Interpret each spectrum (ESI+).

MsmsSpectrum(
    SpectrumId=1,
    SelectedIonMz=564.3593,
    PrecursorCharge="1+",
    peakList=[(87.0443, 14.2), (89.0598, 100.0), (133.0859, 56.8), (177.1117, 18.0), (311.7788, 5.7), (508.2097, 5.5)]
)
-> Best structure, with high confidence: dodecaethylene glycol, OCCOCCOCCOCCOCCOCCOCCOCCOCCOCCOCCOCCO (C24H50O13, [M+NH4]+). Class: Organooxygen compounds. (p = 0.96). Eluted at 118 s.
Assigned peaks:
- 87.0443 C4H7O2+
- 89.0598 C4H9O2+ from *CCOCCO
- 133.0859 C6H13O3+ from *CCOCCOCCO
- 177.1117 C8H17O4+ from *CCOCCOCCOCCO
Candidates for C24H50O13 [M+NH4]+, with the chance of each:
- 96% dodecaethylene glycol, OCCOCCOCCOCCOCCOCCOCCOCCOCCOCCOCCOCCO
- 4% none of these

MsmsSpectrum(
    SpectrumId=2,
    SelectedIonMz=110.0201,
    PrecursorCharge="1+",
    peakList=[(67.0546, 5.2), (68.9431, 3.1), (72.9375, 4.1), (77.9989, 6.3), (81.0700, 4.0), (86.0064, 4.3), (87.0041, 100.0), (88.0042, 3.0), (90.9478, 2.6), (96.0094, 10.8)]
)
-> Unassigned. Eluted at 124 s.

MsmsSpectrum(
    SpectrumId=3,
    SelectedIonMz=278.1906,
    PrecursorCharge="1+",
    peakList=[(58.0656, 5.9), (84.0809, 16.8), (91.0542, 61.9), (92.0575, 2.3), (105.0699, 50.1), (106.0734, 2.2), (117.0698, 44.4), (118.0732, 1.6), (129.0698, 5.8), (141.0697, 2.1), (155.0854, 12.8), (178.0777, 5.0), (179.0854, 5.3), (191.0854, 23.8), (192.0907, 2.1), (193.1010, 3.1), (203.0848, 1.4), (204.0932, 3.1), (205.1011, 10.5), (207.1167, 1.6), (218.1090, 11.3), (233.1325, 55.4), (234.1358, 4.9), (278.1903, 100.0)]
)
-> Putatively Amitriptyline (C20H23N, [M+H]+): CN(C)CCC=C1c2ccccc2CCc2ccccc21. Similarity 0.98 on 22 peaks. Eluted at 132 s.
Assigned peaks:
- 58.0656 C3H8N+ dimethyliminium
- 84.0809 C5H10N+
- 91.0542 C7H7+ benzyl/tropylium
- 105.0699 C8H9+
- 117.0698 C9H9+
- 129.0698 C10H9+
- 141.0697 C11H9+
- 155.0854 C12H11+
- 179.0854 C14H11+
- 191.0854 C15H11+
- 193.1010 C15H13+
- 205.1011 C16H13+ from *C=C1c2ccccc2CCc2ccccc21
- 207.1167 C16H15+ from *C=C1c2ccccc2CCc2ccccc21
- 218.1090 C17H14+•
- 233.1325 C18H17+
- 278.1903 C20H24N+ (precursor)

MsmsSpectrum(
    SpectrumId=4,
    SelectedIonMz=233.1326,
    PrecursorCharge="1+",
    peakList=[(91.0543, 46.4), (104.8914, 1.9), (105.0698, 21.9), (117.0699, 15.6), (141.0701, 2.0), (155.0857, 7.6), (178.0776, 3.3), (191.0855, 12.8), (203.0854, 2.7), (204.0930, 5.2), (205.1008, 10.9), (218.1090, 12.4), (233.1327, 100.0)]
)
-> The ion is C18H17+. (p = 1.00). Eluted at 135 s.
Assigned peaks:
- 91.0543 C7H7+
- 105.0698 C8H9+
- 117.0699 C9H9+
- 141.0701 C11H9+
- 155.0857 C12H11+
- 191.0855 C15H11+
- 203.0854 C16H11+
- 204.0930 C16H12+•
- 205.1008 C16H13+
- 218.1090 C17H14+•
- 233.1327 C18H17+ (precursor)

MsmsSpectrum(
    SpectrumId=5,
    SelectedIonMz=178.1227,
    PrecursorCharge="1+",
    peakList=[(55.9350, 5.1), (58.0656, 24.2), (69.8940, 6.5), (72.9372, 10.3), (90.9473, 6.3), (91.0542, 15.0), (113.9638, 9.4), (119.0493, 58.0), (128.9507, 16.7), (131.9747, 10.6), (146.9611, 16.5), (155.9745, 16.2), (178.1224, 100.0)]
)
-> The ion is C11H16NO+. (p = 1.00). Eluted at 136 s.
Assigned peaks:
- 58.0656 C3H8N+
- 91.0542 C7H7+
- 119.0493 C8H7O+
- 178.1224 C11H16NO+ (precursor)
Candidates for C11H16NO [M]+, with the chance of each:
- 16% (2-formylphenyl)methyl-trimethylazanium, C[N+](C)(C)Cc1ccccc1C=O
- 16% trimethyl(phenacyl)azanium, C[N+](C)(C)CC(=O)c1ccccc1
- 11% (3-formylphenyl)methyl-trimethylazanium, C[N+](C)(C)Cc1cccc(C=O)c1
- 7% (4-formylphenyl)methyl-trimethylazanium, C[N+](C)(C)Cc1ccc(C=O)cc1
- 50% none of these

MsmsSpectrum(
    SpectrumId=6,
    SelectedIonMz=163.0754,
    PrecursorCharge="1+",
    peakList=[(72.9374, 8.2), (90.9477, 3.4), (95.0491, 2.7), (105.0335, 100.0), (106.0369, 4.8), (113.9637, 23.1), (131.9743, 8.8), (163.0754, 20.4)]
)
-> The ion is C10H11O2+. (p = 0.92). Eluted at 137 s.
Assigned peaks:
- 105.0335 C7H5O+
- 163.0754 C10H11O2+ (precursor)
Candidates, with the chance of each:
- 30% Benzoylacetone, CC(=O)CC(=O)c1ccccc1 as [M+H]+
- 6% Allyl benzoate, C=CCOC(=O)c1ccccc1 as [M+H]+
- 5% 2-hydroxypropyl benzoate, CC(O)COC(=O)c1ccccc1 as [M+H-H2O]+
- 3% 3-hydroxypropyl benzoate, O=C(OCCCO)c1ccccc1 as [M+H-H2O]+
- 56% none of these

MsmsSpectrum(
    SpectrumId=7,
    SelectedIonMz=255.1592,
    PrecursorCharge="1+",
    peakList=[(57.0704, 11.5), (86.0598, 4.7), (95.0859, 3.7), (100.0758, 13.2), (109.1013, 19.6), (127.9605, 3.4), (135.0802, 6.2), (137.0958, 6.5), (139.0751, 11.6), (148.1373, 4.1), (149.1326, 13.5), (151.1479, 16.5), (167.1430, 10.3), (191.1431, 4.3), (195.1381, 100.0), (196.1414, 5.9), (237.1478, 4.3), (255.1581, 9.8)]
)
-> The ion is C14H23O4+. (p = 0.99). Eluted at 140 s.
Assigned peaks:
- 57.0704 C4H9+
- 109.1013 C8H13+
- 135.0802 C9H11O+
- 137.0958 C9H13O+
- 139.0751 C8H11O2+
- 149.1326 C11H17+
- 151.1479 C11H19+
- 167.1430 C11H19O+
- 191.1431 C13H19O+
- 195.1381 C12H19O2+
- 237.1478 C14H21O3+
- 255.1581 C14H23O4+ (precursor)

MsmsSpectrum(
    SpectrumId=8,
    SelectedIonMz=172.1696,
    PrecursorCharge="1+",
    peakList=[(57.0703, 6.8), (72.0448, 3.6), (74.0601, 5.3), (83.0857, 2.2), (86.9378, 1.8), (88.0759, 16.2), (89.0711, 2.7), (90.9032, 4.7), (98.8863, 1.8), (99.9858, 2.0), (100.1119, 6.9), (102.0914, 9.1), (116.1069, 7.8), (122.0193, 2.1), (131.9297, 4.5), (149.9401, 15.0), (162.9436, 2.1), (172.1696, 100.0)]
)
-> C10H22NO+; most likely C10H21NO as [M+H]+. No structure assigned. (p = 0.95). Eluted at 142 s.
Assigned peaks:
- 57.0703 C4H9+
- 72.0448 C3H6NO+
- 74.0601 C3H8NO+
- 83.0857 C6H11+
- 88.0759 C4H10NO+
- 100.1119 C6H14N+
- 102.0914 C5H12NO+
- 116.1069 C6H14NO+
- 172.1696 C10H22NO+ (precursor)
Candidates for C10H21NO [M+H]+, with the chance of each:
- 18% Decanamide, CCCCCCCCCC(N)=O
- 82% none of these

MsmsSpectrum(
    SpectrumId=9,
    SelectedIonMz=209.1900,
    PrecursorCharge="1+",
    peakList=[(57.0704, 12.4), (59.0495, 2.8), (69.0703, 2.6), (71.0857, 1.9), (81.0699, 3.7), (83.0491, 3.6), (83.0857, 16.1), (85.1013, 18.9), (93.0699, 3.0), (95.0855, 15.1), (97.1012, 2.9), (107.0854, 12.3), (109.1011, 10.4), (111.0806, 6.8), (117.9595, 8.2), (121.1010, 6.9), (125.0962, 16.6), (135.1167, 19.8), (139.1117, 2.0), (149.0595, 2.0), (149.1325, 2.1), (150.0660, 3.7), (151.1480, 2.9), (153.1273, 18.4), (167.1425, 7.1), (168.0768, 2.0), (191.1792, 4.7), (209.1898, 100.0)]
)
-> The ion is C14H25O+. (p = 1.00). Eluted at 146 s.
Assigned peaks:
- 57.0704 C4H9+
- 59.0495 C3H7O+
- 69.0703 C5H9+
- 71.0857 C5H11+
- 81.0699 C6H9+
- 83.0491 C5H7O+
- 83.0857 C6H11+
- 85.1013 C6H13+
- 93.0699 C7H9+
- 95.0855 C7H11+
- 97.1012 C7H13+
- 107.0854 C8H11+
- 109.1011 C8H13+
- 111.0806 C7H11O+
- 121.1010 C9H13+
- 125.0962 C8H13O+
- 135.1167 C10H15+
- 139.1117 C9H15O+
- 149.1325 C11H17+
- 151.1480 C11H19+
- 153.1273 C10H17O+
- 167.1425 C11H19O+
- 191.1792 C14H23+
- 209.1898 C14H25O+ (precursor)
Candidates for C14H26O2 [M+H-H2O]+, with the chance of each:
- 30% 2,4,7,9-Tetramethyl-5-decyne-4,7-diol, CC(C)CC(C)(O)C#CC(C)(O)CC(C)C
- 70% none of these

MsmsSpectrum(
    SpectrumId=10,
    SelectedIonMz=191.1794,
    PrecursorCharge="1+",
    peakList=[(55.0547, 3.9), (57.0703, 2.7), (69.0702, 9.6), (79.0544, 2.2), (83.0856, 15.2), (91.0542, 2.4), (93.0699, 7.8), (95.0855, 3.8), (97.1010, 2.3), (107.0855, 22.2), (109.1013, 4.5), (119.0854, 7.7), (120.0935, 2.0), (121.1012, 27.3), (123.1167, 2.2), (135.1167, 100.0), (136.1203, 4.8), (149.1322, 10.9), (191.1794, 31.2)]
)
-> The ion is C14H23+. (p = 1.00). Eluted at 146 s.
Assigned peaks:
- 69.0702 C5H9+
- 83.0856 C6H11+
- 93.0699 C7H9+
- 107.0855 C8H11+
- 109.1013 C8H13+
- 119.0854 C9H11+
- 121.1012 C9H13+
- 135.1167 C10H15+
- 149.1322 C11H17+
- 191.1794 C14H23+ (precursor)

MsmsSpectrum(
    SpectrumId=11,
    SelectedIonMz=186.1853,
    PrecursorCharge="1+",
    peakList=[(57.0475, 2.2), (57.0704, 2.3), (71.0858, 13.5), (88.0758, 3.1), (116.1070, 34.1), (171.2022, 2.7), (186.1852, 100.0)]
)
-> C11H24NO+; most likely C11H23NO as [M+H]+. No structure assigned. (p = 0.93). Eluted at 148 s.
Assigned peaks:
- 57.0704 C4H9+
- 71.0858 C5H11+
- 88.0758 C4H10NO+
- 116.1070 C6H14NO+
- 186.1852 C11H24NO+ (precursor)
Candidates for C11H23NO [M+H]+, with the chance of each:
- 12% CCC(C)CNC(=O)C(C)C(C)C (in silico)
- 8% N-[(2S)-2-methylbutyl]hexanamide, CCCCCC(=O)NCC(C)CC
- 8% 3-methyl-N-(2-methylbutyl)pentanamide, CCC(C)CNC(=O)CC(C)CC
- 7% N-pentylhexanamide, CCCCCNC(=O)CCCCC
- 65% none of these

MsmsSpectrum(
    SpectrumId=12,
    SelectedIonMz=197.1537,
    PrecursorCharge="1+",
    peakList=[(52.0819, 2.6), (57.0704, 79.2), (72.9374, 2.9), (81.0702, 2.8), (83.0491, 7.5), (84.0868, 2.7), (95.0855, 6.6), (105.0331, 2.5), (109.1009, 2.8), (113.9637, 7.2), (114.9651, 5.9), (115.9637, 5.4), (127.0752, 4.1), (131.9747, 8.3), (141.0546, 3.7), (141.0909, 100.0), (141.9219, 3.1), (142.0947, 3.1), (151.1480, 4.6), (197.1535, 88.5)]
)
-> C12H21O2+; most likely C12H20O2 as [M+H]+. No structure assigned. (p = 0.96). Eluted at 150 s.
Assigned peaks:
- 57.0704 C4H9+
- 83.0491 C5H7O+
- 95.0855 C7H11+
- 127.0752 C7H11O2+
- 141.0909 C8H13O2+
- 151.1480 C11H19+
- 197.1535 C12H21O2+ (precursor)
Candidates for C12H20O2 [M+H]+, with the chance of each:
- 27% 2-tert-butyl-5,5-dimethylcyclohexane-1,3-dione, CC1(C)CC(=O)C(C(C)(C)C)C(=O)C1
- 6% 5,5-dimethyl-3-(2-methylpropoxy)cyclohex-2-en-1-one, CC(C)COC1=CC(=O)CC(C)(C)C1
- 67% none of these

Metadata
Acquired on: Q Exactive
Method: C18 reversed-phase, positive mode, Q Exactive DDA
Run type: blank
Data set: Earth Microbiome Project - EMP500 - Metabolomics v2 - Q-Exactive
